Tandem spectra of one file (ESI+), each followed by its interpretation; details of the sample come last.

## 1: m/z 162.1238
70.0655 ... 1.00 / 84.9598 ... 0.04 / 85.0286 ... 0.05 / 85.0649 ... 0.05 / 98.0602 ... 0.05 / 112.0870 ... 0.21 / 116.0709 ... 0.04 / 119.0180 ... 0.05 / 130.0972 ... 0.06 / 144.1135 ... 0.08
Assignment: C6H16N3O2+; most likely C6H15N3O2 as [M+H]+. No structure assigned. Eluted at 0.3 min.
Peak formulas, by exact mass: m/z 144.1135 C6H14N3O+ (H2O lost) | m/z 130.0972 C5H12N3O+ (CH4O lost) | m/z 112.0870 C5H10N3+ (CH6O2 lost) | m/z 98.0602 C5H8NO+ (CH8N2O lost) | m/z 85.0649 C5H9O+ (CH7N3O lost) | m/z 85.0286 C4H5O2+ (C2H11N3 lost) | m/z 70.0655 C4H8N+ (C2H8N2O2 lost)

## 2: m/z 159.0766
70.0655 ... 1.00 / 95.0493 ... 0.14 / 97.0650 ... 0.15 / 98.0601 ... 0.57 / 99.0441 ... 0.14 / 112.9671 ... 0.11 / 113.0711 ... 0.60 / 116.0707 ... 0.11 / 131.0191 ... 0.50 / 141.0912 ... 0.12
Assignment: Composition C6H11N2O3+; not identified further. Eluted at 0.3 min.
Peak formulas, by exact mass: m/z 116.0707 C5H10NO2+ (HNCO lost) | m/z 113.0711 C5H9N2O+ (CH2O2 lost) | m/z 99.0441 C5H7O2+ (CH4N2O lost) | m/z 98.0601 C5H8NO+ (CH3NO2 lost) | m/z 70.0655 C4H8N+ (C2H3NO3 lost)

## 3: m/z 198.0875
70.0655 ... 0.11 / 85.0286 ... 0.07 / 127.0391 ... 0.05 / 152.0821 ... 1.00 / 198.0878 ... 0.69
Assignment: C8H12N3O3+; most likely C8H11N3O3 as [M+H]+. No structure assigned. Likely class: Carboxylic acids and derivatives. Eluted at 0.3 min.
Peak formulas, by exact mass: m/z 198.0878 C8H12N3O3+ precursor | m/z 152.0821 C7H10N3O+ (CH2O2 lost) | m/z 127.0391 C6H7O3+ (C2H5N3 lost) | m/z 85.0286 C4H5O2+ | m/z 70.0655 C4H8N+
Ranked candidates for C8H11N3O3 [M+H]+: N-Acetylhistidine, CC(=O)NC(Cc1cnc[nH]1)C(=O)O: 0.46 | none of these: 0.54

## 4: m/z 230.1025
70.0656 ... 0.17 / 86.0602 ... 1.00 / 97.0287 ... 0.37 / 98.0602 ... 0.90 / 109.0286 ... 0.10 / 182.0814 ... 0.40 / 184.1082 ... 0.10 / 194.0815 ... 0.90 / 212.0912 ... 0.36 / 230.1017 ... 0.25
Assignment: Composition C10H16NO5+; not identified further. Eluted at 0.4 min.
Peak formulas, by exact mass: m/z 230.1017 C10H16NO5+ precursor | m/z 212.0912 C10H14NO4+ (H2O lost) | m/z 194.0815 C10H12NO3+ (2 H2O lost) | m/z 182.0814 C9H12NO3+ (CH4O2 lost) | m/z 109.0286 C6H5O2+ | m/z 98.0602 C5H8NO+ | m/z 97.0287 C5H5O2+ | m/z 86.0602 C4H8NO+ | m/z 70.0656 C4H8N+

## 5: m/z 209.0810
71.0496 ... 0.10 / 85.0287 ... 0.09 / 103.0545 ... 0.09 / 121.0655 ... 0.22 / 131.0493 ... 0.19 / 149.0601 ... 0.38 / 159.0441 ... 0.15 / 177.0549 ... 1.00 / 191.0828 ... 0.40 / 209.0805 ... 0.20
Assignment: Composition C11H13O4+; not identified further. Eluted at 0.4 min.
Peak formulas, by exact mass: m/z 209.0805 C11H13O4+ precursor | m/z 177.0549 C10H9O3+ (CH4O lost) | m/z 159.0441 C10H7O2+ (CH6O2 lost) | m/z 149.0601 C9H9O2+ (C2H4O2 lost) | m/z 131.0493 C9H7O+ (C2H6O3 lost) | m/z 121.0655 C8H9O+ (C3H4O3 lost) | m/z 103.0545 C8H7+ | m/z 85.0287 C4H5O2+ | m/z 71.0496 C4H7O+

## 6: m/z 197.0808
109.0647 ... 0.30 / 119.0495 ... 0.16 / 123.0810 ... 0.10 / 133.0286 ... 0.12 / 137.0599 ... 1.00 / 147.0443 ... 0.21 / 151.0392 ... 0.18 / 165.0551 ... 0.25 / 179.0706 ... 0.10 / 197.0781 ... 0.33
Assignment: Composition C10H13O4+; not identified further. Eluted at 0.4 min.
Peak formulas, by exact mass: m/z 179.0706 C10H11O3+ (H2O lost) | m/z 165.0551 C9H9O3+ (CH4O lost) | m/z 151.0392 C8H7O3+ (C2H6O lost) | m/z 147.0443 C9H7O2+ (CH6O2 lost) | m/z 137.0599 C8H9O2+ (C2H4O2 lost) | m/z 133.0286 C8H5O2+ (C2H8O2 lost) | m/z 119.0495 C8H7O+ (C2H6O3 lost) | m/z 109.0647 C7H9O+ (C3H4O3 lost)

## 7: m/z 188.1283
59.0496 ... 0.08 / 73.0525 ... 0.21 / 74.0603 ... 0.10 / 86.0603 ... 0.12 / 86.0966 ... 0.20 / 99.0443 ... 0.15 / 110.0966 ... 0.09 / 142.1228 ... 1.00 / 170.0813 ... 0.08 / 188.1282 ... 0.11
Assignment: Composition C9H18NO3+; not identified further. Likely class: Carboxylic acids and derivatives. Eluted at 0.4 min.
Peak formulas, by exact mass: m/z 188.1282 C9H18NO3+ precursor | m/z 142.1228 C8H16NO+ (CH2O2 lost) | m/z 110.0966 C7H12N+ (C2H6O3 lost) | m/z 99.0443 C5H7O2+ (C4H11NO lost) | m/z 86.0966 C5H12N+ | m/z 86.0603 C4H8NO+ | m/z 74.0603 C3H8NO+ | m/z 59.0496 C3H7O+

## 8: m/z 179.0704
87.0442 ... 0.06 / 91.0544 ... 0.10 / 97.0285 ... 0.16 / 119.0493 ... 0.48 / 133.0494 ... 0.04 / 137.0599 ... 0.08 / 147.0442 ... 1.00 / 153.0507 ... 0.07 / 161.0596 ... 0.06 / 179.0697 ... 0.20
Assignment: Composition C10H11O3+; not identified further. Eluted at 0.4 min.
Peak formulas, by exact mass: m/z 179.0697 C10H11O3+ precursor | m/z 161.0596 C10H9O2+ (H2O lost) | m/z 147.0442 C9H7O2+ (CH4O lost) | m/z 137.0599 C8H9O2+ (C2H2O lost) | m/z 119.0493 C8H7O+ (C2H4O2 lost) | m/z 97.0285 C5H5O2+ (C5H6O lost) | m/z 91.0544 C7H7+ (C3H4O3 lost) | m/z 87.0442 C4H7O2+ (C6H4O lost)

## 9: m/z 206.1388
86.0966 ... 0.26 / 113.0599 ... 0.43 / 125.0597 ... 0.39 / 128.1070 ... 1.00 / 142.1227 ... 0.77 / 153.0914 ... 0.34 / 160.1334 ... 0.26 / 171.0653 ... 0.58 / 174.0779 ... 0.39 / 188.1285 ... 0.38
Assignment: C9H20NO4+; most likely C9H19NO4 as [M+H]+. No structure assigned. Eluted at 0.4 min.
Peak formulas, by exact mass: m/z 188.1285 C9H18NO3+ (H2O lost) | m/z 160.1334 C8H18NO2+ (CH2O2 lost) | m/z 153.0914 C9H13O2+ (2 H2O + NH3 lost) | m/z 142.1227 C8H16NO+ (CH2O2 + H2O lost) | m/z 128.1070 C7H14NO+ (C2H6O3 lost) | m/z 125.0597 C7H9O2+ (C2H11NO2 lost) | m/z 113.0599 C6H9O2+ (C3H11NO2 lost) | m/z 86.0966 C5H12N+
Ranked candidates for C9H19NO4 [M+H]+: CC(C)CC(NC(C)C(O)O)C(=O)O: 0.08 | CCC(C)C(NC(C)C(O)O)C(=O)O: 0.06 | none of these: 0.86

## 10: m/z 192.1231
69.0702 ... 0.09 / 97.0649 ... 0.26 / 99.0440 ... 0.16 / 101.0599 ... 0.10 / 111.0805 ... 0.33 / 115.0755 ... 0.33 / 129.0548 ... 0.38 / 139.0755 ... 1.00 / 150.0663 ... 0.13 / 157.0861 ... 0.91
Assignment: C8H18NO4+; most likely C8H14O4 as [M+NH4]+. No structure assigned. Eluted at 0.5 min.
Peak formulas, by exact mass: m/z 157.0861 C8H13O3+ (H2O + NH3 lost) | m/z 139.0755 C8H11O2+ (2 H2O + NH3 lost) | m/z 129.0548 C6H9O3+ (C2H9NO lost) | m/z 115.0755 C6H11O2+ (C2H7NO2 lost) | m/z 111.0805 C7H11O+ (CH7NO3 lost) | m/z 101.0599 C5H9O2+ (C3H9NO2 lost) | m/z 99.0440 C5H7O2+ (C3H11NO2 lost) | m/z 97.0649 C6H9O+ (C2H9NO3 lost) | m/z 69.0702 C5H9+
Ranked candidates for C8H14O4 [M+NH4]+: Suberic acid, O=C(O)CCCCCCC(=O)O: 0.36 | none of these: 0.64

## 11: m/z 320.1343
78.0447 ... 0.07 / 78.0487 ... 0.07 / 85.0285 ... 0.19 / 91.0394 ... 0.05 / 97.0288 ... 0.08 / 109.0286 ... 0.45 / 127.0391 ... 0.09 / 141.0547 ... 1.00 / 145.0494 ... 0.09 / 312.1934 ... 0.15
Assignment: Composition C13H22NO8+; not identified further. Likely class: Organooxygen compounds. Eluted at 0.5 min.
Peak formulas, by exact mass: m/z 145.0494 C6H9O4+ | m/z 141.0547 C7H9O3+ | m/z 127.0391 C6H7O3+ | m/z 109.0286 C6H5O2+ | m/z 97.0288 C5H5O2+ | m/z 91.0394 C3H7O3+ | m/z 85.0285 C4H5O2+

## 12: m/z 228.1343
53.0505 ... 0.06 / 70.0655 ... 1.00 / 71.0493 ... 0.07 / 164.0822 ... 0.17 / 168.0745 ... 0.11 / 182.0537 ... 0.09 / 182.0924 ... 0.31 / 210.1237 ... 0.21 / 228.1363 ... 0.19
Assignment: C10H18N3O3+; most likely C10H17N3O3 as [M+H]+. No structure assigned. Eluted at 0.5 min.
Peak formulas, by exact mass: m/z 228.1363 C10H18N3O3+ precursor | m/z 210.1237 C10H16N3O2+ (H2O lost) | m/z 182.0924 C8H12N3O2+ (C2H6O lost) | m/z 164.0822 C8H10N3O+ (C2H8O2 lost) | m/z 71.0493 C4H7O+ | m/z 70.0655 C4H8N+
Ranked candidates for C10H17N3O3 [M+H]+: NC(CCCNC(=O)C1CCC=N1)C(=O)O (in silico): 0.06 | NCCCC(NC(=O)C1CCC=N1)C(=O)O (in silico): 0.04 | none of these: 0.90

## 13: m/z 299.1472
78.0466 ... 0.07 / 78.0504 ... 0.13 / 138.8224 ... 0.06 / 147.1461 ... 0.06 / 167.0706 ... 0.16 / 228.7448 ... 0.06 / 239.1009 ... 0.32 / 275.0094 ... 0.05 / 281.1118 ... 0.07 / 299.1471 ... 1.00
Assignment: Not annotated. Eluted at 0.5 min.

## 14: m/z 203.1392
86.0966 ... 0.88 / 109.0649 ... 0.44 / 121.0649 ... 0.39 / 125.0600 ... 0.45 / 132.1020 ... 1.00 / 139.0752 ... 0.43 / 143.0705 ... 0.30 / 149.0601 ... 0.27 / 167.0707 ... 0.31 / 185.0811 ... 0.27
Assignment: C9H19N2O3+; most likely C9H18N2O3 as [M+H]+. No structure assigned. Likely class: Carboxylic acids and derivatives. Eluted at 0.5 min.
Peak formulas, by exact mass: m/z 143.0705 C7H11O3+ (C2H8N2 lost) | m/z 139.0752 C8H11O2+ (CH8N2O lost) | m/z 132.1020 C6H14NO2+ (C3H5NO lost) | m/z 125.0600 C7H9O2+ (C2H10N2O lost) | m/z 121.0649 C8H9O+ (CH10N2O2 lost) | m/z 109.0649 C7H9O+ (C2H10N2O2 lost) | m/z 86.0966 C5H12N+
Ranked candidates for C9H18N2O3 [M+H]+: Ala-Ile, CCC(C)C(NC(=O)C(C)N)C(=O)O: 0.08 | Ala-Leu, CC(C)CC(NC(=O)C(C)N)C(=O)O: 0.08 | none of these: 0.84

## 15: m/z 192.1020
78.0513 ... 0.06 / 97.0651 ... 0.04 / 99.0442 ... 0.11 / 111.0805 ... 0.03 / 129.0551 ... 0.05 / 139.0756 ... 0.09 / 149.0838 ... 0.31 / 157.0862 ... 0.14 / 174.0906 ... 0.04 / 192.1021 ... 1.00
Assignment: Composition C11H14NO2+; not identified further. Eluted at 0.5 min.
Peak formulas, by exact mass: m/z 192.1021 C11H14NO2+ precursor | m/z 174.0906 C11H12NO+ (H2O lost) | m/z 149.0838 C9H11NO+• | m/z 139.0756 C8H11O2+ (C3H3N lost) | m/z 111.0805 C7H11O+ (C4H3NO lost) | m/z 99.0442 C5H7O2+ (C6H7N lost) | m/z 97.0651 C6H9O+ (C5H5NO lost)

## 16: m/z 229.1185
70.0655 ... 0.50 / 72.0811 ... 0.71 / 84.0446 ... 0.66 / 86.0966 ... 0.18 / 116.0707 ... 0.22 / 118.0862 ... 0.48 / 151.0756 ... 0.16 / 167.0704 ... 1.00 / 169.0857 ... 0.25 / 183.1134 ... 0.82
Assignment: C10H17N2O4+; most likely C10H16N2O4 as [M+H]+. No structure assigned. Likely class: Carboxylic acids and derivatives. Eluted at 0.7 min.
Peak formulas, by exact mass: m/z 183.1134 C9H15N2O2+ (CH2O2 lost) | m/z 169.0857 C9H13O3+ (CH4N2O lost) | m/z 167.0704 C9H11O3+ (CH6N2O lost) | m/z 151.0756 C9H11O2+ (CH6N2O2 lost) | m/z 118.0862 C5H12NO2+ | m/z 116.0707 C5H10NO2+ | m/z 86.0966 C5H12N+ | m/z 84.0446 C4H6NO+ | m/z 72.0811 C4H10N+ | m/z 70.0655 C4H8N+
Ranked candidates for C10H16N2O4 [M+H]+: Pyroglutamylvaline, CC(C)C(NC(=O)C1CCC(=O)N1)C(=O)O: 0.30 | 3-(3,6-dioxo-5-propan-2-ylpiperazin-2-yl)propanoic acid, CC(C)C1NC(=O)C(CCC(=O)O)NC1=O: 0.05 | none of these: 0.65

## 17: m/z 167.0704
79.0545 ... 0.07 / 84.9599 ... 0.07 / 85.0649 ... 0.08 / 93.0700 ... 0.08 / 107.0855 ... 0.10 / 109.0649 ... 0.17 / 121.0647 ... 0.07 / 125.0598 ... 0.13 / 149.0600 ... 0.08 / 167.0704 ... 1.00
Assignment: Composition C9H11O3+; not identified further. May be an in-source fragment. Eluted at 0.7 min.
Peak formulas, by exact mass: m/z 167.0704 C9H11O3+ precursor | m/z 149.0600 C9H9O2+ (H2O lost) | m/z 125.0598 C7H9O2+ (C2H2O lost) | m/z 121.0647 C8H9O+ (CH2O2 lost) | m/z 109.0649 C7H9O+ (C2H2O2 lost) | m/z 93.0700 C7H9+ (C2H2O3 lost) | m/z 85.0649 C5H9O+ (C4H2O2 lost) | m/z 79.0545 C6H7+ (C3H4O3 lost)

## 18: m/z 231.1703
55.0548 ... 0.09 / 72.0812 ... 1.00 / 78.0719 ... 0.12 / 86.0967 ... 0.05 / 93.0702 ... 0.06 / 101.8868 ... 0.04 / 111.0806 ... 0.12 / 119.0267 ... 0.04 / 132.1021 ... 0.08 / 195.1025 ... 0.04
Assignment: C11H23N2O3+; most likely C11H22N2O3 as [M+H]+. No structure assigned. Likely class: Carboxylic acids and derivatives. Eluted at 1.0 min.
Peak formulas, by exact mass: m/z 132.1021 C6H14NO2+ (C5H9NO lost) | m/z 111.0806 C7H11O+ | m/z 93.0702 C7H9+ | m/z 86.0967 C5H12N+ | m/z 72.0812 C4H10N+ | m/z 55.0548 C4H7+
Ranked candidates for C11H22N2O3 [M+H]+: Valylleucine, CC(C)CC(NC(=O)C(N)C(C)C)C(=O)O: 0.08 | ValylIsoleucine, CCC(C)C(NC(=O)C(N)C(C)C)C(=O)O: 0.05 | none of these: 0.87

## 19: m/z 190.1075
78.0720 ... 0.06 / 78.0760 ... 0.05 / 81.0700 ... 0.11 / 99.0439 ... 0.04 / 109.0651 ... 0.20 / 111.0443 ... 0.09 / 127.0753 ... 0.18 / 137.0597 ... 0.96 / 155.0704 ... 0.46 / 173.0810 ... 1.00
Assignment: Composition C8H16NO4+; not identified further. Eluted at 1.1 min.
Peak formulas, by exact mass: m/z 173.0810 C8H13O4+ (NH3 lost) | m/z 155.0704 C8H11O3+ (H2O + NH3 lost) | m/z 137.0597 C8H9O2+ (2 H2O + NH3 lost) | m/z 127.0753 C7H11O2+ (CH5NO2 lost) | m/z 111.0443 C6H7O2+ (C2H9NO2 lost) | m/z 109.0651 C7H9O+ (CH7NO3 lost) | m/z 81.0700 C6H9+

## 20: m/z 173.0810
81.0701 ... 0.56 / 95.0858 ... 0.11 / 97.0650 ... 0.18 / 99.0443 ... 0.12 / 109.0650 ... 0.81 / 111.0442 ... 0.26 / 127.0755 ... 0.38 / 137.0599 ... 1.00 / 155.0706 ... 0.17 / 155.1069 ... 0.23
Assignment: Composition C8H13O4+; not identified further. Eluted at 1.2 min.
Peak formulas, by exact mass: m/z 155.0706 C8H11O3+ (H2O lost) | m/z 137.0599 C8H9O2+ (2 H2O lost) | m/z 127.0755 C7H11O2+ (CH2O2 lost) | m/z 111.0442 C6H7O2+ (C2H6O2 lost) | m/z 109.0650 C7H9O+ (CH2O2 + H2O lost) | m/z 99.0443 C5H7O2+ (C3H6O2 lost) | m/z 97.0650 C6H9O+ (C2H4O3 lost) | m/z 95.0858 C7H11+ (CH2O4 lost) | m/z 81.0701 C6H9+ (C2H4O4 lost)

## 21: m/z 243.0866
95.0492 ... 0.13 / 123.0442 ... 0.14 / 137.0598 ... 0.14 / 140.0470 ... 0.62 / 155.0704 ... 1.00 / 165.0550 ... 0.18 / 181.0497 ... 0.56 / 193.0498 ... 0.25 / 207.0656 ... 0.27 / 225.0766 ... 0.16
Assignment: C11H15O6+; most likely C11H14O6 as [M+H]+. No structure assigned. Likely class: Organooxygen compounds. Eluted at 1.2 min.
Peak formulas, by exact mass: m/z 225.0766 C11H13O5+ (H2O lost) | m/z 207.0656 C11H11O4+ (2 H2O lost) | m/z 193.0498 C10H9O4+ (CH6O2 lost) | m/z 181.0497 C9H9O4+ (C2H6O2 lost) | m/z 165.0550 C9H9O3+ (C2H6O3 lost) | m/z 155.0704 C8H11O3+ (C3H4O3 lost) | m/z 140.0470 C7H8O3+• | m/z 137.0598 C8H9O2+ | m/z 123.0442 C7H7O2+ | m/z 95.0492 C6H7O+
Ranked candidates for C11H14O6 [M+H]+: 2,3-dihydroxy-1-(4-hydroxy-3,5-dimethoxyphenyl)propan-1-one, COc1cc(C(=O)C(O)CO)cc(OC)c1O: 0.48 | methyl 2-hydroxy-2-(4-hydroxy-3,5-dimethoxyphenyl)acetate, COC(=O)C(O)c1cc(OC)c(O)c(OC)c1: 0.04 | none of these: 0.48

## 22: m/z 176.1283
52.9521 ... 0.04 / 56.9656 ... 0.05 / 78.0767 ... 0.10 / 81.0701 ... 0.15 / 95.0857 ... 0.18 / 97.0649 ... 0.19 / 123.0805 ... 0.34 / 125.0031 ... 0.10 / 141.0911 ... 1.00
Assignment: C8H18NO3+; most likely C8H14O3 as [M+NH4]+. No structure assigned. Eluted at 1.2 min.
Peak formulas, by exact mass: m/z 141.0911 C8H13O2+ (H2O + NH3 lost) | m/z 97.0649 C6H9O+ (C2H9NO2 lost) | m/z 95.0857 C7H11+ (CH7NO3 lost) | m/z 81.0701 C6H9+ (C2H9NO3 lost)

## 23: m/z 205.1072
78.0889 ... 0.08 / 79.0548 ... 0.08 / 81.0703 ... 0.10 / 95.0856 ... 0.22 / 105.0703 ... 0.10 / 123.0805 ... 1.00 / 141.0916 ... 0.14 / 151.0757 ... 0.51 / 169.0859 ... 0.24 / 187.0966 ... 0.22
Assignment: C9H17O5+; most likely C9H16O5 as [M+H]+. No structure assigned. Eluted at 1.5 min.
Peak formulas, by exact mass: m/z 187.0966 C9H15O4+ (H2O lost) | m/z 169.0859 C9H13O3+ (2 H2O lost) | m/z 151.0757 C9H11O2+ (3 H2O lost) | m/z 141.0916 C8H13O2+ (CH2O2 + H2O lost) | m/z 105.0703 C8H9+ | m/z 95.0856 C7H11+ | m/z 81.0703 C6H9+ | m/z 79.0548 C6H7+

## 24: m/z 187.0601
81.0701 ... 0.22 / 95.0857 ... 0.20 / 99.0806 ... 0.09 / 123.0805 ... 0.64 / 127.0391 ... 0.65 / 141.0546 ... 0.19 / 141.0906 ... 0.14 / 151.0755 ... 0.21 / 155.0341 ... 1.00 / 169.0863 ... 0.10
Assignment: C8H11O5+; most likely C8H10O5 as [M+H]+. No structure assigned. Eluted at 1.6 min.
Peak formulas, by exact mass: m/z 155.0341 C7H7O4+ (CH4O lost) | m/z 141.0546 C7H9O3+ (CH2O2 lost) | m/z 127.0391 C6H7O3+ (C2H4O2 lost) | m/z 99.0806 C6H11O+ (C2O4 lost) | m/z 81.0701 C6H9+
Ranked candidates for C8H10O5 [M+H]+: methyl 2-(3-methoxy-5-oxo-2H-furan-2-yl)acetate, COC(=O)CC1OC(=O)C=C1OC: 0.18 | none of these: 0.82

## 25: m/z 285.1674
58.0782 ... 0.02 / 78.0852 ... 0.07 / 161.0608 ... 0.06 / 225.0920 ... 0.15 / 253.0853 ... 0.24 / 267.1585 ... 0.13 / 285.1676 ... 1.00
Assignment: Not annotated. Eluted at 1.6 min.

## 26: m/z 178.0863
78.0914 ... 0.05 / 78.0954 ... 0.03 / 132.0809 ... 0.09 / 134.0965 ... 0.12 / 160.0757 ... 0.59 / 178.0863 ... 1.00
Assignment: C10H12NO2+; most likely C10H11NO2 as [M+H]+. No structure assigned. Eluted at 1.6 min.
Peak formulas, by exact mass: m/z 178.0863 C10H12NO2+ precursor | m/z 160.0757 C10H10NO+ (H2O lost) | m/z 134.0965 C9H12N+ (CO2 lost) | m/z 132.0809 C9H10N+ (CH2O2 lost)
Ranked candidates for C10H11NO2 [M+H]+: CC1CCc2c(C(=O)O)cncc21: 0.06 | 5-Hydroxytryptophol, OCCc1c[nH]c2ccc(O)cc12: 0.05 | CC(=Cc1cc(C)ccn1)C(=O)O (in silico): 0.03 | none of these: 0.86

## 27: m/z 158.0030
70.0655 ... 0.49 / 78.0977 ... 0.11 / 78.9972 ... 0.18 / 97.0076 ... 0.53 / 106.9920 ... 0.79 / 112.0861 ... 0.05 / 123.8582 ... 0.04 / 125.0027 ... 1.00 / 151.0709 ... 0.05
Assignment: Unassigned. Eluted at 1.7 min.

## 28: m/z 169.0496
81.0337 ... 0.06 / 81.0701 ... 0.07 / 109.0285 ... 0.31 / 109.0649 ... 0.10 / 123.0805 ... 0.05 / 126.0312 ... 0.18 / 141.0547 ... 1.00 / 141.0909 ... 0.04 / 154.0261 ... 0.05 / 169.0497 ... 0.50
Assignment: Composition C8H9O4+; not identified further. Eluted at 1.8 min.
Peak formulas, by exact mass: m/z 169.0497 C8H9O4+ precursor | m/z 141.0547 C7H9O3+ (CO lost) | m/z 126.0312 C6H6O3+• | m/z 109.0285 C6H5O2+ (C2H4O2 lost) | m/z 81.0701 C6H9+ (C2O4 lost) | m/z 81.0337 C5H5O+ (C3H4O3 lost)

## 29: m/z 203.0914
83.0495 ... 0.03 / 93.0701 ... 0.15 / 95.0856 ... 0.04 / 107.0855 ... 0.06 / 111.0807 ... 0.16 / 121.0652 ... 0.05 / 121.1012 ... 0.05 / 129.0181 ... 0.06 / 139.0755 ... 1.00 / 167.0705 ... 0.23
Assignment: Composition C9H15O5+; not identified further. Eluted at 1.9 min.
Peak formulas, by exact mass: m/z 167.0705 C9H11O3+ (2 H2O lost) | m/z 139.0755 C8H11O2+ (CH2O2 + H2O lost) | m/z 129.0181 C5H5O4+ (C4H10O lost) | m/z 121.0652 C8H9O+ (CH6O4 lost) | m/z 111.0807 C7H11O+ (C2H4O4 lost) | m/z 107.0855 C8H11+ (CH4O5 lost) | m/z 93.0701 C7H9+

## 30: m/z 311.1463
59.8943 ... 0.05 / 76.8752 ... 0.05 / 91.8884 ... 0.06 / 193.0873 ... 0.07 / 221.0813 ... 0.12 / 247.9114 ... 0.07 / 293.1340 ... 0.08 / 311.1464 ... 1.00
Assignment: Not annotated. Eluted at 1.9 min.

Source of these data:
Organism or sample type: Homo sapiens
Instrument: Q Exactive
This injection: material: skin swab
Project: Pharm vs Control Skin study
